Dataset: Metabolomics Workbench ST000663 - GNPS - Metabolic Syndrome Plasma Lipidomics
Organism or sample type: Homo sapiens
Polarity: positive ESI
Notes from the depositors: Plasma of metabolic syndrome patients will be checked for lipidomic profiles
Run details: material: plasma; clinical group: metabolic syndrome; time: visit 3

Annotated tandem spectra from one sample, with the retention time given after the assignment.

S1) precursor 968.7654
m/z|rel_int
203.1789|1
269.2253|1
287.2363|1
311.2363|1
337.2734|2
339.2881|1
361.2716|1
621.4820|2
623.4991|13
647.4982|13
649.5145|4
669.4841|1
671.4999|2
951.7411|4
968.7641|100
[M+NH4]+ of TG 60:12, C63H98O6 (rule-based lipid annotation). Sum composition; the individual chains are not resolved. It comes off at 597 s.
Fragment ions: 203.1789 = C15H23+ | 269.2253 = C20H29+ | 287.2363 = C20H31O+ | 337.2734 = C21H37O3+ | 339.2881 = C21H39O3+ | 361.2716 = C23H37O3+ | 623.4991 = C41H67O4+ | 649.5145 = C43H69O4+ | 669.4841 = C45H65O4+ | 671.4999 = C45H67O4+ | 951.7411 = C63H99O6+ (NH3 lost) | 968.7641 = C63H102NO6+ precursor

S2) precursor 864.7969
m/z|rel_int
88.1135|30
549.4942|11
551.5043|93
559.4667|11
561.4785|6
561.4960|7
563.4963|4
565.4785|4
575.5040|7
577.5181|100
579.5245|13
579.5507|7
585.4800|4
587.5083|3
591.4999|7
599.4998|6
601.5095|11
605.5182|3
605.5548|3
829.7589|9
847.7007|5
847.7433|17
The ion is C54H106NO6+. Class: Glycerolipids. It comes off at 610 s.
Fragment ions: 551.5043 = C35H67O4+ | 577.5181 = C37H69O4+ | 829.7589 = C54H101O5+ (H2O + NH3 lost)

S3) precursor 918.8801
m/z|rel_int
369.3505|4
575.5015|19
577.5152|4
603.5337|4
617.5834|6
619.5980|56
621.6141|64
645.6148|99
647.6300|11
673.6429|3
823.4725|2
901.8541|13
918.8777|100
Best ion formula, uncertain: C59H116NO5+. It comes off at 694 s.
Fragment ions: 369.3505 = C27H45+ | 617.5834 = C41H77O3+ | 619.5980 = C41H79O3+ | 621.6141 = C41H81O3+ | 645.6148 = C43H81O3+ | 647.6300 = C43H83O3+ | 901.8541 = C59H113O5+ (NH3 lost) | 918.8777 = C59H116NO5+ precursor

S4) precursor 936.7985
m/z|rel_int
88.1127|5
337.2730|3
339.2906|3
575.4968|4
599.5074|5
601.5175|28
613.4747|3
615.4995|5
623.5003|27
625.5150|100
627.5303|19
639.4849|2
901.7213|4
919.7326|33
triacylglycerol; TG 57:7; C60H102O6; [M+NH4]+. Only the total of carbons and double bonds is known. It comes off at 583 s.
Fragment ions: 88.1127 = C5H14N+ | 601.5175 = C39H69O4+ | 615.4995 = C39H67O5+ | 623.5003 = C41H67O4+ | 625.5150 = C41H69O4+ | 627.5303 = C41H71O4+

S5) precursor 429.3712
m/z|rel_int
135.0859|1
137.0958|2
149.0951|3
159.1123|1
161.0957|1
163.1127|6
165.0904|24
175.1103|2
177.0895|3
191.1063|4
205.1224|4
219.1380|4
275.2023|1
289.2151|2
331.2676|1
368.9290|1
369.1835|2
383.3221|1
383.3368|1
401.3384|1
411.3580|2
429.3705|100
The ion is C29H49O2+. Class: Prenol lipids. It comes off at 721 s.
Fragment ions: 137.0958 = C9H13O+ | 149.0951 = C10H13O+ | 161.0957 = C11H13O+ | 163.1127 = C11H15O+ | 165.0904 = C10H13O2+ | 191.1063 = C12H15O2+ | 205.1224 = C13H17O2+ | 219.1380 = C14H19O2+ | 275.2023 = C18H27O2+ | 289.2151 = C19H29O2+ | 401.3384 = C27H45O2+ (C2H4 lost) | 429.3705 = C29H49O2+ precursor

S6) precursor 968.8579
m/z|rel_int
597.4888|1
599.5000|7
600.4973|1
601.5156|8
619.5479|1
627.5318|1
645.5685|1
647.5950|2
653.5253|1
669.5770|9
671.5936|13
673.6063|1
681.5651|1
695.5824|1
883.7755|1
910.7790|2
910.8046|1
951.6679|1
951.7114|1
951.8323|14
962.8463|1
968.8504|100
[M+NH4]+ of TG 59:5, C62H110O6 (rule-based lipid annotation). It comes off at 654 s.
Fragment ions: 597.4888 = C39H65O4+ | 599.5000 = C39H67O4+ | 600.4973 = C38H66NO4+ | 601.5156 = C39H69O4+ | 627.5318 = C41H71O4+ | 647.5950 = C42H79O4+ | 669.5770 = C44H77O4+ | 671.5936 = C44H79O4+ | 883.7755 = C57H103O6+ (C5H11N lost) | 910.7790 = C58H104NO6+ (C4H10 lost) | 951.8323 = C62H111O6+ (NH3 lost)

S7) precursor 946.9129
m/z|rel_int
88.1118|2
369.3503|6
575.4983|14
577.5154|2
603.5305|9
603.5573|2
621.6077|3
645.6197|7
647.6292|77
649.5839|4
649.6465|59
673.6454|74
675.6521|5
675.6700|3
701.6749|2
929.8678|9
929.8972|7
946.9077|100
Best ion formula, uncertain: C61H120NO5+. It comes off at 715 s.
Fragment ions: 369.3503 = C27H45+ | 645.6197 = C43H81O3+ | 647.6292 = C43H83O3+ | 649.6465 = C43H85O3+ | 673.6454 = C45H85O3+ | 946.9077 = C61H120NO5+ precursor

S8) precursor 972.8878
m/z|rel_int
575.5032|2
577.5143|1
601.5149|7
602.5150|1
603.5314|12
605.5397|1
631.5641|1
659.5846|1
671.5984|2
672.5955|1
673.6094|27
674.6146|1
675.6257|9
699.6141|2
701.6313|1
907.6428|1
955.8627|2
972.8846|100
Lipid: TG 59:3 (C62H114O6, [M+NH4]+). It comes off at 669 s.
Fragment ions: 575.5032 = C37H67O4+ | 601.5149 = C39H69O4+ | 603.5314 = C39H71O4+ | 671.5984 = C44H79O4+ | 673.6094 = C44H81O4+ | 675.6257 = C44H83O4+ | 955.8627 = C62H115O6+ (NH3 lost) | 972.8846 = C62H118NO6+ precursor

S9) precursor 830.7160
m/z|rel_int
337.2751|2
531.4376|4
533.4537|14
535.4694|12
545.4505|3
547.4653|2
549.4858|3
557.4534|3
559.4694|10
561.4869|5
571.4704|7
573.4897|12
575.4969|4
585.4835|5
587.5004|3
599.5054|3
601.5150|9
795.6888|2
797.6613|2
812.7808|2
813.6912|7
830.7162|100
[M+NH4]+ of TG 49:4, C52H92O6 (rule-based lipid annotation). It comes off at 594 s.
Fragment ions: 337.2751 = C21H37O3+ | 531.4376 = C34H59O4+ | 533.4537 = C34H61O4+ | 535.4694 = C34H63O4+ | 549.4858 = C35H65O4+ | 557.4534 = C36H61O4+ | 559.4694 = C36H63O4+ | 561.4869 = C36H65O4+ | 571.4704 = C37H63O4+ | 573.4897 = C37H65O4+ | 585.4835 = C38H65O4+ | 587.5004 = C38H67O4+ | 599.5054 = C39H67O4+ | 601.5150 = C39H69O4+ | 795.6888 = C52H91O5+ (H2O + NH3 lost) | 813.6912 = C52H93O6+ (NH3 lost) | 830.7162 = C52H96NO6+ precursor

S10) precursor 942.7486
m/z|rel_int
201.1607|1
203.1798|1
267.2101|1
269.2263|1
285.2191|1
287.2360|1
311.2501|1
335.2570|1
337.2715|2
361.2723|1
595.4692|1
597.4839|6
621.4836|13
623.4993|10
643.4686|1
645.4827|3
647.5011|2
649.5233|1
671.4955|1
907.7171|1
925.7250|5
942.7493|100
Lipid: TG 58:11 (C61H96O6, [M+NH4]+). It comes off at 590 s.
Fragment ions: 203.1798 = C15H23+ | 267.2101 = C20H27+ | 269.2263 = C20H29+ | 285.2191 = C20H29O+ | 287.2360 = C20H31O+ | 335.2570 = C21H35O3+ | 337.2715 = C21H37O3+ | 361.2723 = C23H37O3+ | 597.4839 = C39H65O4+ | 621.4836 = C41H65O4+ | 623.4993 = C41H67O4+ | 643.4686 = C43H63O4+ | 645.4827 = C43H65O4+ | 647.5011 = C43H67O4+ | 907.7171 = C61H95O5+ (H2O + NH3 lost) | 925.7250 = C61H97O6+ (NH3 lost) | 942.7493 = C61H100NO6+ precursor

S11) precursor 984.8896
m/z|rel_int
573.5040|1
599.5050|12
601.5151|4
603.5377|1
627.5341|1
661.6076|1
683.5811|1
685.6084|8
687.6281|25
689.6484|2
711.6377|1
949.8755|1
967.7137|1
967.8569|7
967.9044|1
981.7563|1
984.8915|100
The ion is C63H118NO6+. Class: Glycerolipids. It comes off at 672 s.
Fragment ions: 599.5050 = C39H67O4+ | 601.5151 = C39H69O4+ | 603.5377 = C39H71O4+ | 627.5341 = C41H71O4+ | 685.6084 = C45H81O4+ | 687.6281 = C45H83O4+ | 689.6484 = C45H85O4+ | 984.8915 = C63H118NO6+ precursor

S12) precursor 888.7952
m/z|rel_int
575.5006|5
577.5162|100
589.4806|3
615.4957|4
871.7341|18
Ion C56H106NO6+, likely [M+NH4]+ of C56H102O6; structure open. It comes off at 601 s.
Fragment ions: 575.5006 = C37H67O4+ | 577.5162 = C37H69O4+

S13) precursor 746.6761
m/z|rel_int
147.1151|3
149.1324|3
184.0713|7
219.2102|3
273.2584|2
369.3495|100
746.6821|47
[M+NH4]+ of CE 24:4, C51H84O2 (rule-based lipid annotation). It comes off at 674 s.
Fragment ions: 369.3495 = C27H45+ | 746.6821 = C51H88NO2+ precursor

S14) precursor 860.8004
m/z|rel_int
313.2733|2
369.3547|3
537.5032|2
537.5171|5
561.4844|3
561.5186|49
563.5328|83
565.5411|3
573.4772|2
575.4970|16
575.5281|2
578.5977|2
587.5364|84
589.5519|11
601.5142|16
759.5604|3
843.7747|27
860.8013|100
TG O-52:3, C55H102O5, [M+NH4]+ (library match). (ether triacylglycerol). It comes off at 650 s.
Fragment ions: 561.4844 = C36H65O4+ | 587.5364 = C39H71O3+ | 860.8013 = C55H106NO5+ precursor

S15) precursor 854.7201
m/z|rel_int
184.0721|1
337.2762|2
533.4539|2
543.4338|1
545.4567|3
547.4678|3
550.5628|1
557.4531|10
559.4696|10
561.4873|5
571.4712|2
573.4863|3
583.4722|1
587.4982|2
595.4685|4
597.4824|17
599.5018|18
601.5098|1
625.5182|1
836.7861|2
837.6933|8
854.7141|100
Lipid: TG 51:6 (C54H92O6, [M+NH4]+). It comes off at 587 s.
Fragment ions: 337.2762 = C24H35N+• | 533.4539 = C34H61O4+ | 545.4567 = C35H61O4+ | 547.4678 = C35H63O4+ | 557.4531 = C36H61O4+ | 559.4696 = C36H63O4+ | 561.4873 = C36H65O4+ | 571.4712 = C37H63O4+ | 573.4863 = C37H65O4+ | 583.4722 = C38H63O4+ | 595.4685 = C39H63O4+ | 599.5018 = C39H67O4+ | 625.5182 = C41H69O4+ | 837.6933 = C54H93O6+ (NH3 lost) | 854.7141 = C54H96NO6+ precursor

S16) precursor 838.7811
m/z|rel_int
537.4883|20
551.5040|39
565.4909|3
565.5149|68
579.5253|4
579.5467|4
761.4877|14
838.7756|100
Lipid: TG 49:0 (C52H100O6, [M+NH4]+). It comes off at 643 s.
Fragment ions: 537.4883 = C34H65O4+ | 551.5040 = C35H67O4+ | 565.5149 = C36H69O4+ | 838.7756 = C52H104NO6+ precursor

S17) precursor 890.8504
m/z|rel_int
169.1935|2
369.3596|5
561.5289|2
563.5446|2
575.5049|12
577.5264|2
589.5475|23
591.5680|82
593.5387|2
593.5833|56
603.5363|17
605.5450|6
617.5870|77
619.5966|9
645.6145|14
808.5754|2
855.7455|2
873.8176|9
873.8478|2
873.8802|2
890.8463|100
Best ion formula, uncertain: C57H112NO5+. It comes off at 677 s.
Fragment ions: 591.5680 = C39H75O3+ | 593.5833 = C39H77O3+ | 617.5870 = C41H77O3+ | 645.6145 = C43H81O3+ | 890.8463 = C57H112NO5+ precursor

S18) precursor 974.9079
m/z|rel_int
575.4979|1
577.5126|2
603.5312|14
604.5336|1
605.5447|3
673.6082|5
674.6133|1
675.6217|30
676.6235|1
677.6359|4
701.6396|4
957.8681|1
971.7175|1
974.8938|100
Lipid: TG 59:2 (C62H116O6, [M+NH4]+). It comes off at 680 s.
Fragment ions: 603.5312 = C39H71O4+ | 673.6082 = C44H81O4+ | 701.6396 = C46H85O4+

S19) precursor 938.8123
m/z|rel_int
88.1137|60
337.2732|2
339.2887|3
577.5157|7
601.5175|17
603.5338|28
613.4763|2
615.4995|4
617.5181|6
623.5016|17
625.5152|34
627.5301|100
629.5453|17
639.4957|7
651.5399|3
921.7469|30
The ion is C60H108NO6+. Class: Glycerolipids. It comes off at 595 s.
Fragment ions: 577.5157 = C37H69O4+ | 601.5175 = C39H69O4+ | 603.5338 = C39H71O4+ | 615.4995 = C39H67O5+ | 623.5016 = C41H67O4+ | 625.5152 = C41H69O4+ | 627.5301 = C41H71O4+ | 629.5453 = C41H73O4+ | 639.4957 = C41H67O5+

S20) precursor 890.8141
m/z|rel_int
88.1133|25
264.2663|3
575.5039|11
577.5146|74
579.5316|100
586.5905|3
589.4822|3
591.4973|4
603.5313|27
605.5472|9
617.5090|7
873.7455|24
The ion is C56H108NO6+. Class: Glycerolipids. It comes off at 613 s.
Fragment ions: 575.5039 = C37H67O4+ | 577.5146 = C37H69O4+ | 579.5316 = C37H71O4+ | 603.5313 = C39H71O4+ | 605.5472 = C39H73O4+

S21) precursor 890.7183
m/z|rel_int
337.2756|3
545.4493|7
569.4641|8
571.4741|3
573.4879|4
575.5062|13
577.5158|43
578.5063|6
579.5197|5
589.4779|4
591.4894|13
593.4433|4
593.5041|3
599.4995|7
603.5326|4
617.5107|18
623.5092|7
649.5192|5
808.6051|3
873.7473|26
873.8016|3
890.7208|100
The ion is C57H96NO6+. Class: Glycerolipids. It comes off at 585 s.
Fragment ions: 573.4879 = C37H65O4+ | 577.5158 = C37H69O4+ | 578.5063 = C40H66O2+• | 591.4894 = C36H65NO5+• | 599.4995 = C39H67O4+ | 603.5326 = C39H71O4+ | 617.5107 = C39H69O5+ | 623.5092 = C37H69NO6+• | 649.5192 = C43H69O4+ | 890.7208 = C57H96NO6+ precursor

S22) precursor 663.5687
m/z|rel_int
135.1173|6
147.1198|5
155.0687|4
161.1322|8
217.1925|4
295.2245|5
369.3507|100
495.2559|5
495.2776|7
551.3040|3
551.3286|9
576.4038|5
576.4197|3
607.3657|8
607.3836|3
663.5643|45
The ion is C45H75O3+. This ion alone may not settle the call. It comes off at 604 s.
Fragment ions: 135.1173 = C10H15+ | 161.1322 = C12H17+ | 295.2245 = C18H31O3+ | 369.3507 = C27H45+ | 663.5643 = C45H75O3+ precursor

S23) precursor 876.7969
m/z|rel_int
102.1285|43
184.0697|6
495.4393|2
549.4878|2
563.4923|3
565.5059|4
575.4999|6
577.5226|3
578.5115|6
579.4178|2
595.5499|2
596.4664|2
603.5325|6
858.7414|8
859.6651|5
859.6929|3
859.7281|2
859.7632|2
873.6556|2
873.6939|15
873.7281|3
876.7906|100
The ion is C55H106NO6+. Class: Glycerolipids. It comes off at 595 s.
Fragment ions: 495.4393 = C31H59O4+ | 549.4878 = C35H65O4+ | 575.4999 = C37H67O4+ | 577.5226 = C37H69O4+ | 578.5115 = C36H68NO4+ | 603.5325 = C39H71O4+ | 876.7906 = C55H106NO6+ precursor

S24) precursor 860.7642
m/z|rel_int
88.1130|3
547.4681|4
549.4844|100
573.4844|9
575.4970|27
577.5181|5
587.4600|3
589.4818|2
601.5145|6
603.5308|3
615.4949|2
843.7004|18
Ion C54H102NO6+, likely [M+NH4]+ of C54H98O6; structure open. Class: Glycerolipids. It comes off at 582 s.
Fragment ions: 547.4681 = C35H63O4+ | 549.4844 = C35H65O4+ | 573.4844 = C37H65O4+ | 577.5181 = C37H69O4+ | 601.5145 = C39H69O4+

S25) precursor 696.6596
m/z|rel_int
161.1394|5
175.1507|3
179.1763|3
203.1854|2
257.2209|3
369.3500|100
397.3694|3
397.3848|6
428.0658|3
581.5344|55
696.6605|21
Fragments are those of a cholesteryl ester. Mass fits CE 20:1, C47H82O2, as [M+NH4]+. It comes off at 681 s.
Fragment ions: 369.3500 = C27H45+ | 397.3848 = C29H49+ | 696.6605 = C47H86NO2+ precursor

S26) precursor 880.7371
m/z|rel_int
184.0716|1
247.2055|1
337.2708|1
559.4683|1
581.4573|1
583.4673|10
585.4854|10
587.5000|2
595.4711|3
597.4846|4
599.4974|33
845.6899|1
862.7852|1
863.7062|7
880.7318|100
triacylglycerol; TG 53:7; C56H94O6; [M+NH4]+. It comes off at 587 s.
Fragment ions: 585.4854 = C38H65O4+ | 587.5000 = C38H67O4+ | 595.4711 = C39H63O4+ | 597.4846 = C39H65O4+ | 863.7062 = C56H95O6+ (NH3 lost) | 880.7318 = C56H98NO6+ precursor
